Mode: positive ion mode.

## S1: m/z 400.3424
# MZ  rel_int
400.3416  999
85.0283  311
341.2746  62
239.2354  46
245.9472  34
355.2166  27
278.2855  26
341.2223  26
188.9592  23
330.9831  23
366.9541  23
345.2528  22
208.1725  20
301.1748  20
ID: Composition C23H46NO4+; not identified further. Likely class: Fatty Acyls. It comes off at 457 s.
Peaks:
  85.0283 = C4H5O2+
  400.3416 = precursor

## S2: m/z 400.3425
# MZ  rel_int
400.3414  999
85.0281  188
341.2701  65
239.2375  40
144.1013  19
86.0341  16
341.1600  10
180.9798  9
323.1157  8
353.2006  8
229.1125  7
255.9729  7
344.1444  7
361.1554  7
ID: Level 3: CAR 16:0 | C23H45NO4 | [M+H]+. Branching and the place of the chain on the backbone are not determined. It comes off at 458 s.
Peaks:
  85.0281 = C4H5O2+
  144.1013 = C7H14NO2+
  239.2375 = C16H31O+
  400.3414 = precursor

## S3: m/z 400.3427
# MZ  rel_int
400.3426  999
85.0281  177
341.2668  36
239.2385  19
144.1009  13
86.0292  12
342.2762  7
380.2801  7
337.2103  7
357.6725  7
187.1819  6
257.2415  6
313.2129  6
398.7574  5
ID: Lipid: CAR 16:0 (C23H45NO4, [M+H]+). It comes off at 460 s.
Peaks:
  85.0281 = C4H5O2+
  144.1009 = C7H14NO2+
  341.2668 = C20H37O4+
  400.3426 = precursor

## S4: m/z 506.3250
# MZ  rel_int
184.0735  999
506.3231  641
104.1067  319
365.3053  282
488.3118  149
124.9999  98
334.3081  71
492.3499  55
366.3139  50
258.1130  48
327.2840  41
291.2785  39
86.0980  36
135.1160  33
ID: Composition C25H49NO7P+; not identified further. Likely class: Glycerophospholipids. It comes off at 460 s.
Peaks:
  104.1067 = C5H14NO+
  124.9999 = C2H6O4P+
  184.0735 = C5H15NO4P+
  258.1130 = C15H16NO3+
  365.3053 = C23H41O3+
  366.3139 = C19H45NO3P+
  488.3118 = C25H47NO6P+
  506.3231 = precursor

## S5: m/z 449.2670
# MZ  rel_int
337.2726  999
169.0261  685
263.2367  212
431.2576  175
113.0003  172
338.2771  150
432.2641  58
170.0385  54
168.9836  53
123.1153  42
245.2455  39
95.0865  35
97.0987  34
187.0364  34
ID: C22H42O7P+; most likely C22H41O7P as [M+H]+. No structure assigned. Likely class: Glycerophospholipids. It comes off at 467 s.
Chance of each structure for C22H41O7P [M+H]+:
  CCCCCC=CCC=CCCCCCCCC(=O)OCC(O)COP(=O)(O)OC, p=0.50
  CCCCCC=CCC=CCCCCCCCC(=O)OC(CO)COP(=O)(O)OC (in silico), p=0.05
  other, p=0.45
Peaks:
  113.0003 = CH6O4P+
  169.0261 = C4H10O5P+
  263.2367 = C18H31O+
  337.2726 = C21H37O3+

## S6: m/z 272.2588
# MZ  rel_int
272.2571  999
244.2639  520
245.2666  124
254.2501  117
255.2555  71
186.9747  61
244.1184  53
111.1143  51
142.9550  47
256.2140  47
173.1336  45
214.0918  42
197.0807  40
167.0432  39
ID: Composition C16H34NO2+; not identified further. It comes off at 471 s.
Peaks:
  244.2639 = C15H34NO+
  272.2571 = precursor

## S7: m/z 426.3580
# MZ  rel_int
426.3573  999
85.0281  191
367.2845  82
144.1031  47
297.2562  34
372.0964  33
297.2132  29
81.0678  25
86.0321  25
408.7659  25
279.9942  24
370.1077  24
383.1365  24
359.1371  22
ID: Level 3: CAR 18:1 | C25H47NO4 | [M+H]+. The chain is known only by its carbons and double bonds. It comes off at 474 s.
Peaks:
  85.0281 = C4H5O2+
  297.2562 = C22H33+
  367.2845 = C22H39O4+
  426.3573 = precursor

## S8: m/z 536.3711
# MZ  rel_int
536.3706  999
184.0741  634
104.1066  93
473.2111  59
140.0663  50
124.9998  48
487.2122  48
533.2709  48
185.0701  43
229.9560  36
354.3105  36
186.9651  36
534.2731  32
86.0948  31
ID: Level 3: LPC 19:1 | C27H54NO7P | [M+H]+. It comes off at 475 s.
Peaks:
  104.1066 = C5H14NO+
  124.9998 = C2H6O4P+
  184.0741 = C5H15NO4P+
  536.3706 = precursor

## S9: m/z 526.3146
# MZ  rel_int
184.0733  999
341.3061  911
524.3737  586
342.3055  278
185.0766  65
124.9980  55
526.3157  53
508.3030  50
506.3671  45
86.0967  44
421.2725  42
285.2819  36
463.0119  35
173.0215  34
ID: Lipid LPS 18:0 (C24H48NO9P, [M+H]+); chains and positions are not fixed. It comes off at 476 s.
Peaks:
  86.0967 = C5H12N+
  184.0733 = C5H15NO4P+
  341.3061 = C21H41O3+
  421.2725 = C21H42O6P+
  508.3030 = C24H47NO8P+
  526.3157 = precursor

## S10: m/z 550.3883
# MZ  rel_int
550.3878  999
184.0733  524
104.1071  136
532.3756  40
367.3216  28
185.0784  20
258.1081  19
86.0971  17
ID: [M+H]+ of LPC 20:1, C28H56NO7P (rule-based lipid annotation). It comes off at 500 s.
Peaks:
  104.1071 = C5H14NO+
  184.0733 = C5H15NO4P+
  367.3216 = C23H43O3+
  532.3756 = C28H55NO6P+
  550.3878 = precursor

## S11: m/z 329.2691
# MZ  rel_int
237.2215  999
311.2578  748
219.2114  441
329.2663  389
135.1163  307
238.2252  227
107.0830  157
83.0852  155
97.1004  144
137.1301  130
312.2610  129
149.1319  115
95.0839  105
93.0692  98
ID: Composition C19H37O4+; not identified further. It comes off at 509 s.
Peaks:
  83.0852 = C6H11+
  93.0692 = C7H9+
  97.1004 = C7H13+
  135.1163 = C10H15+
  149.1319 = C11H17+
  219.2114 = C16H27+
  237.2215 = C16H29O+
  311.2578 = C19H35O3+
  329.2663 = precursor

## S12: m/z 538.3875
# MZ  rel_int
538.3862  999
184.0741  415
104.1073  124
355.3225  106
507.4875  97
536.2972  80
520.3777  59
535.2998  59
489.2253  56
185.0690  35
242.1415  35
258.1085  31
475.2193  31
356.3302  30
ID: Level 3: LPC 19:0 | C27H56NO7P | [M+H]+. It comes off at 518 s.
Peaks:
  104.1073 = C5H14NO+
  184.0741 = C5H15NO4P+
  355.3225 = C25H41N+•
  356.3302 = C25H42N+
  520.3777 = C27H55NO6P+
  538.3862 = precursor

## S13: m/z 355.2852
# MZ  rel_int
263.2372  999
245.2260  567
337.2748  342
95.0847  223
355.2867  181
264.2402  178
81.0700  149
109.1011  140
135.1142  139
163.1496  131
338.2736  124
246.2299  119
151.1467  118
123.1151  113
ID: C21H38O4, seen as [M+H]+: MG 18:2. Class: monoacylglycerol. It comes off at 523 s.
Peaks:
  81.0700 = C6H9+
  95.0847 = C7H11+
  109.1011 = C8H13+
  245.2260 = C18H29+
  263.2372 = C18H31O+
  337.2748 = C21H37O3+
  355.2867 = precursor

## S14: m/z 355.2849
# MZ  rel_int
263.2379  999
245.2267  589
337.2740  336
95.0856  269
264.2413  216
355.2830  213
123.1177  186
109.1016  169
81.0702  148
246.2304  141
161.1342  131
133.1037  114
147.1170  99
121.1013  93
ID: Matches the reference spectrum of MG 18:2: C21H38O4, ion [M+H]+. Compound class: monoacylglycerol. It comes off at 528 s.
Peaks:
  81.0702 = C6H9+
  95.0856 = C7H11+
  109.1016 = C8H13+
  121.1013 = C9H13+
  147.1170 = C11H15+
  245.2267 = C18H29+
  263.2379 = C18H31O+
  337.2740 = C21H37O3+
  355.2830 = precursor

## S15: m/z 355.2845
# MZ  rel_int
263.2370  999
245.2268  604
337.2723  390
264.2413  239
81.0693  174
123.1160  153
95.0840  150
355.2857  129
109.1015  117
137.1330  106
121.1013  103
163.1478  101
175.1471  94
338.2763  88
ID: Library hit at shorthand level: MG 18:2 | C21H38O4 | [M+H]+. Double-bond position and branching are not determined. Compound class: monoacylglycerol. It comes off at 530 s.
Peaks:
  81.0693 = C6H9+
  109.1015 = C8H13+
  121.1013 = C9H13+
  123.1160 = C9H15+
  137.1330 = C10H17+
  163.1478 = C12H19+
  175.1471 = C13H19+
  245.2268 = C18H29+
  263.2370 = C18H31O+
  337.2723 = C21H37O3+
  355.2857 = precursor

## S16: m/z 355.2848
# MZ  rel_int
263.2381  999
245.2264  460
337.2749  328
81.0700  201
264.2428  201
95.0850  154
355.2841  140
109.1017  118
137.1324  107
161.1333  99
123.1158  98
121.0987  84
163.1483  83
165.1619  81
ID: C21H38O4, seen as [M+H]+: MG 18:2. The chain is known only by its carbons and double bonds. Belongs to monoacylglycerol. It comes off at 532 s.
Peaks:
  81.0700 = C6H9+
  95.0850 = C7H11+
  109.1017 = C8H13+
  123.1158 = C9H15+
  137.1324 = C10H17+
  161.1333 = C12H17+
  163.1483 = C12H19+
  245.2264 = C18H29+
  337.2749 = C21H37O3+
  355.2841 = precursor

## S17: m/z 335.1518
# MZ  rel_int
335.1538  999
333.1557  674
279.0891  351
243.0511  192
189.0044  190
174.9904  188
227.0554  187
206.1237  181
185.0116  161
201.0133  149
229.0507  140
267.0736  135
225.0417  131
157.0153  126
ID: No annotation. It comes off at 534 s.

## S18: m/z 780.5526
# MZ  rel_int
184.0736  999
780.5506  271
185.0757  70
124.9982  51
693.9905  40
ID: Lipid: PC 36:5 (C44H78NO8P, [M+H]+). Only the total of carbons and double bonds is known. It comes off at 541 s.
Peaks:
  184.0736 = C5H15NO4P+
  780.5506 = precursor

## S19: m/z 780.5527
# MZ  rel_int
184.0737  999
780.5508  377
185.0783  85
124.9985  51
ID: PC 36:5, C44H78NO8P, [M+H]+; phosphatidylcholine by its class-specific fragments. It comes off at 542 s.
Peaks:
  184.0737 = C5H15NO4P+
  780.5508 = precursor

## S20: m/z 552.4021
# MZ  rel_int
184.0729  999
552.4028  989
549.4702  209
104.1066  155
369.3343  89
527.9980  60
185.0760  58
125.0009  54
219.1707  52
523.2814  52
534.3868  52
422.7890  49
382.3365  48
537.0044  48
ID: [M+H]+ of LPC 20:0, C28H58NO7P (rule-based lipid annotation). The spectrum gives chain length, not branching or attachment site. It comes off at 550 s.
Peaks:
  104.1066 = C5H14NO+
  184.0729 = C5H15NO4P+
  552.4028 = precursor

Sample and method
Sample origin: Mus musculus
Acquired on: maXis
Study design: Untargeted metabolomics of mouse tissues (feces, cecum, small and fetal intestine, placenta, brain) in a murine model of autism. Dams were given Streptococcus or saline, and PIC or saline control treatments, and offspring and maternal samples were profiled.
Treatment: saline control
Material: small intestine
Data set: CalTech murine model autism study
